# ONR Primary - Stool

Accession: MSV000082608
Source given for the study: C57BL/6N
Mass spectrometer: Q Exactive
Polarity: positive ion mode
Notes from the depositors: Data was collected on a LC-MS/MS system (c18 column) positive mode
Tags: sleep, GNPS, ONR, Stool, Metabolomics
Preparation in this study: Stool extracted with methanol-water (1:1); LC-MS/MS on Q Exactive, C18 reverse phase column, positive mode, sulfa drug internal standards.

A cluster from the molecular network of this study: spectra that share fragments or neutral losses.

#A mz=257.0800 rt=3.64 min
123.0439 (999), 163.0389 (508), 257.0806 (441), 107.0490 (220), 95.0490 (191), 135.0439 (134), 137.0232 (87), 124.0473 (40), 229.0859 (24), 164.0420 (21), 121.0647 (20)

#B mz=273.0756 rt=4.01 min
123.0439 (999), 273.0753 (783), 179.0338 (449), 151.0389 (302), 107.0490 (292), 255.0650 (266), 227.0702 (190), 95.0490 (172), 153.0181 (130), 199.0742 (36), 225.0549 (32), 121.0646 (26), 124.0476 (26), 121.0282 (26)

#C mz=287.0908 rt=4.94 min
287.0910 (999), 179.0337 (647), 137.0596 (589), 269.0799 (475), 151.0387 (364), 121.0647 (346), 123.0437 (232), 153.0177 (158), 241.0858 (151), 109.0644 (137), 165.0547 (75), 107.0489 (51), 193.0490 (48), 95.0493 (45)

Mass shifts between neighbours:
B vs A: delta m/z 15.9955, +O
C vs B: delta m/z 14.0152, +CH2

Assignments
A: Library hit: Dihydrodaidzein; C15H12O4; [M+H]+; O=C1c2ccc(O)cc2OCC1c1ccc(O)cc1.
B: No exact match. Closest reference: Dihydrodaidzein, O=C1c2ccc(O)cc2OCC1c1ccc(O)cc1 ([M+H]+ 257.0808), shifted by +15.9949 (+O). Ion C15H13O5+, neutral C15H12O5. Most simply an extra oxygen (hydroxylated or oxidized form), position undetermined. Treat the relationship as a lead only.
C: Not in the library, but it fragments like 1-(2,4-dihydroxy-5-methylphenyl)-2-(4-methylphenoxy)ethanone (Cc1ccc(OCC(=O)c2cc(C)c(O)cc2O)cc1) offset by +13.9793 = +O -H2. Likely C16H14O5, observed as [M+H]+. The scaffold is a hypothesis.
